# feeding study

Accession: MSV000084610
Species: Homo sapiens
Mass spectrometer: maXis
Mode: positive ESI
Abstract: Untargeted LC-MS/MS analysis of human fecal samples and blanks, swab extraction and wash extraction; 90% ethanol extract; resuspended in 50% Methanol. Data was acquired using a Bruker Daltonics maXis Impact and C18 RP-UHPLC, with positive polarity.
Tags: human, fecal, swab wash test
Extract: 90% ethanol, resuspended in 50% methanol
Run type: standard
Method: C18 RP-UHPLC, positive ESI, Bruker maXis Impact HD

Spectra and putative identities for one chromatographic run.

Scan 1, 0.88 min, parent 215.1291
90.9056|60;
92.0495|63 (C6H6N+);
93.0685|96 (C7H9+);
95.0832|60;
123.0802|75;
131.9265|55;
157.0896|65;
158.0854|84;
173.1075|290 (C11H13N2+ (loss of CH2N2));
190.9919|71;
203.0534|56;
215.1294|999 (precursor)
Annotation?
Formula only (level 4): ion C12H15N4+; adduct uncertain.

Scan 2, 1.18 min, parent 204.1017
148.0764|122 (C9H10NO+ (loss of C3H4O));
176.1073|999 (C11H14NO+ (loss of CO));
177.1100|124;
204.1020|221 (precursor)
What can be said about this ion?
Ion C12H14NO2+, likely [M+H]+ of C12H13NO2; structure open. Likely class: Indoles and derivatives.
Ranked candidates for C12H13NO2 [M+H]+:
  1-ethyl-5-hydroxy-2-methylindole-3-carbaldehyde, CCn1c(C)c(C=O)c2cc(O)ccc21, p=0.37
  none of these, p=0.63

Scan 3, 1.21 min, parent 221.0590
79.0290|31;
80.0500|32;
107.0604|332 (C6H7N2+);
108.0680|958;
109.0694|53;
159.0801|96;
169.0624|46;
170.0703|62 (C10H8N3+ (loss of H2ClN));
185.0829|975 (C10H9N4+ (loss of HCl));
186.0899|999;
187.0930|93;
221.0589|205 (precursor)
Identity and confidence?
Ion C10H10ClN4+, likely [M+H]+ of C10H9ClN4; structure open.
Ranked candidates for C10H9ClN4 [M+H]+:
  4-N-(6-chloropyridazin-3-yl)benzene-1,4-diamine, Nc1ccc(Nc2ccc(Cl)nn2)cc1, p=0.29
  4-N-(5-chloropyrimidin-2-yl)benzene-1,4-diamine, Nc1ccc(Nc2ncc(Cl)cn2)cc1, p=0.04
  Nc1ccc(Nc2nccc(Cl)n2)cc1 (in silico), p=0.03
  none of these, p=0.64

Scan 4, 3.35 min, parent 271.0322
65.0391|57 (C5H5+);
80.0498|35 (C5H6N+);
92.0496|595 (C6H6N+ from *c1ccc(N)cc1);
93.0523|35;
108.0443|999 (C6H6NO+);
109.0474|66;
110.0604|63 (C6H8NO+);
116.0279|122 (C3H6N3S+);
156.0115|780 (C6H6NO2S+ from *S(=O)(=O)c1ccc(N)cc1);
157.0141|38
What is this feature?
[M+H]+, C9H10N4O2S2, Cc1nnc(NS(=O)(=O)c2ccc(N)cc2)s1, sulfamethizole [level 2] Isomers are not excluded. Compound class: Benzene and substituted derivatives.

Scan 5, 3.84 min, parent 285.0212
65.0393|47 (C5H5+);
92.0495|613 (C6H6N+ from *c1ccc(N)cc1);
93.0534|31;
108.0444|999 (C6H6NO+);
109.0475|59;
110.0600|67 (C6H8NO+);
130.0170|99 (C4H5ClN3+ from *Nc1ccc(Cl)nn1);
132.0142|37;
156.0113|800 (C6H6NO2S+ from *S(=O)(=O)c1ccc(N)cc1);
157.0148|45
What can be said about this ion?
Neutral formula C10H9ClN4O2S ([M+H]+); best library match Sulfachloropyridazine, SMILES Nc1ccc(S(=O)(=O)Nc2ccc(Cl)nn2)cc1. Stereochemistry is not determined. Belongs to Benzene and substituted derivatives.

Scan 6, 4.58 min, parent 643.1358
123.0397|72;
133.0861|68 (C6H13O3+);
197.0803|81;
209.0788|44;
311.0815|160;
329.1537|42;
333.0632|999;
334.0642|204;
335.0662|59;
335.1475|37;
337.1626|66;
341.1557|37;
385.1832|43;
641.3057|50
Best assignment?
Ion formula C24H28N8NaO8S2+; adduct and structure open. Likely class: Benzene and substituted derivatives.

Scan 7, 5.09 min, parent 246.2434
88.0761|119 (C4H10NO+);
97.0635|35 (C6H9O+);
102.0931|50;
106.0859|43 (C4H12NO2+);
109.0654|67;
123.0806|61;
124.0857|37;
138.9793|41;
228.2315|230 (C14H30NO+ (loss of H2O));
246.2432|999 (precursor)
Identity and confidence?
Ion formula C14H32NO2+; adduct and structure open.
Ranked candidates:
  2-[decyl(2-hydroxyethyl)amino]ethanol, CCCCCCCCCCN(CCO)CCO as [M+H]+, p=0.45
  Myristic acid, CCCCCCCCCCCCCC(=O)O as [M+NH4]+, p=0.07
  none of these, p=0.48

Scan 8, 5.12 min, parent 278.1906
91.0541|333 (C7H7+);
105.0701|485 (C8H9+);
117.0698|492 (C9H9+);
129.0698|194 (C10H9+);
155.0860|361 (C12H11+);
178.0780|202;
179.0853|318 (C14H11+ (loss of C6H13N));
191.0857|871 (C15H11+ (loss of C5H13N));
192.0911|225;
204.0930|295;
205.1012|456 (C16H13+ (loss of C4H11N));
218.1094|622;
233.1329|999 (C18H17+ (loss of C2H7N));
278.1906|568 (precursor)
Best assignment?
Ion formula C20H24N+; adduct and structure open. Likely class: Dibenzocycloheptenes.

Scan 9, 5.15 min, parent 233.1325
91.0543|480 (C7H7+);
105.0699|313 (C8H9+);
117.0696|296 (C9H9+);
155.0852|212 (C12H11+ (loss of C6H6));
178.0783|275;
190.0780|213;
191.0860|885 (C15H11+ (loss of C3H6));
192.0906|216;
203.0853|855 (C16H11+ (loss of C2H6));
204.0935|545;
205.1009|573 (C16H13+ (loss of C2H4));
217.1008|372 (C17H13+ (loss of CH4));
218.1094|999;
233.1330|615 (precursor)
Which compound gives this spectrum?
Ion formula C18H17+; adduct and structure open.

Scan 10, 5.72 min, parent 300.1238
184.1137|71 (C13H14N+);
212.1071|149 (C14H14NO+ (loss of C3H4O3));
213.1093|36;
268.0970|999 (C16H14NO3+ (loss of CH4O));
269.1001|181;
286.1084|53 (C16H16NO4+ (loss of CH2))
Identity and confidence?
Ion C17H18NO4+, likely [M+H]+ of C17H17NO4; structure open. Likely class: Coumarins and derivatives.
Ranked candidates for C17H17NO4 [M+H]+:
  COC(=O)c1cc2cc3c4c(c2oc1=O)CCCN4CCC3 (in silico), p=0.20
  none of these, p=0.80

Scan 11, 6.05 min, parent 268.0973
156.0804|22;
184.1124|659 (C13H14N+ (loss of C3O3));
185.1149|85;
196.1125|28 (C14H14N+ (loss of C2O3));
212.1074|539 (C14H14NO+ (loss of C2O2));
213.1106|78;
240.1028|22;
268.0972|999 (precursor)
What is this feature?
Ion formula C16H14NO3+; adduct and structure open.
Ranked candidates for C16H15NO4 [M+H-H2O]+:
  Coumarin 343, O=C(O)c1cc2cc3c4c(c2oc1=O)CCCN4CCC3, p=0.30
  none of these, p=0.70

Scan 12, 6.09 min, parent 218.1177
134.0600|68 (C8H8NO+ (loss of C5H8O));
144.0802|70 (C10H10N+ (loss of C3H6O2));
147.0672|78;
162.0914|807 (C10H12NO+ (loss of C3H4O));
172.1124|153 (C12H14N+ (loss of CH2O2));
184.1130|162;
188.0709|72 (C11H10NO2+ (loss of C2H6));
188.1070|138 (C12H14NO+ (loss of CH2O));
189.1145|135;
190.0865|773 (C11H12NO2+ (loss of C2H4));
190.1224|169 (C12H16NO+ (loss of CO));
191.0893|78;
212.1073|173;
218.1176|999 (precursor)
Which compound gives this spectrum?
Ion formula C13H16NO2+; adduct and structure open.

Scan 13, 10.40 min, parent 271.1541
95.0856|218 (C7H11+);
107.0858|279 (C8H11+);
109.0659|235 (C7H9O+);
109.1010|224 (C8H13+);
111.0809|297 (C7H11O+);
113.0613|178 (C6H9O2+);
119.0856|247 (C9H11+);
121.1019|419;
123.0806|999;
125.0966|193 (C8H13O+);
135.0825|222;
135.1172|216 (C10H15+);
137.0965|403;
177.1266|176 (C12H17O+ (loss of C2H6O4))
Identity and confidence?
Ion formula C14H23O5+; adduct and structure open.

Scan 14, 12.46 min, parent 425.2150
123.0420|703;
137.0565|251;
179.0684|575;
181.0831|529;
193.0842|366;
195.0994|554;
209.0788|413;
223.0967|509 (C12H15O4+);
235.1326|327;
237.1103|999;
251.0894|258 (C11H16NaO5+);
255.1232|259;
295.1501|631;
425.2179|463 (precursor)
What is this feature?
Ion C20H34NaO8+, likely [M+Na]+ of C20H34O8; structure open.

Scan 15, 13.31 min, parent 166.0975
83.0608|130 (C4H7N2+ (loss of C4H5NO));
107.0596|63 (C6H7N2+ (loss of C2H5NO));
108.0802|38;
121.0879|153;
122.0974|70;
123.0771|43;
124.0868|999 (C6H10N3+ (loss of C2H2O));
125.0919|64;
134.0975|38;
148.0855|83 (C8H10N3+ (loss of H2O));
164.1093|34;
164.1437|31
What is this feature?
Ion C8H12N3O+, likely [M+H]+ of C8H11N3O; structure open.
Ranked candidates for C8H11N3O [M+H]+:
  N-(4,6-dimethylpyrimidin-2-yl)acetamide, CC(=O)Nc1nc(C)cc(C)n1, p=0.06
  1-(4,6-dimethyl-1,3,5-triazin-2-yl)propan-2-one, CC(=O)Cc1nc(C)nc(C)n1, p=0.05
  CC(=O)Nc1cnc(C)nc1C (in silico), p=0.03
  N-(2,5-dimethylpyrimidin-4-yl)acetamide, CC(=O)Nc1nc(C)ncc1C (in silico), p=0.03
  none of these, p=0.83

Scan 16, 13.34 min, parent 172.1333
69.0711|174 (C5H9+);
74.0614|88 (C3H8NO+ (loss of C6H10O));
84.0801|85 (C5H10N+ (loss of C4H8O2));
95.0850|186 (C7H11+ (loss of C2H7NO2));
108.0796|68 (C7H10N+ (loss of C2H8O2));
111.0793|62 (C7H11O+ (loss of C2H7NO));
112.1138|68 (C7H14N+ (loss of C2H4O2));
128.1042|86;
128.1441|999 (C8H18N+ (loss of CO2));
129.1449|55
Annotation?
Ion formula C9H18NO2+; adduct and structure open.
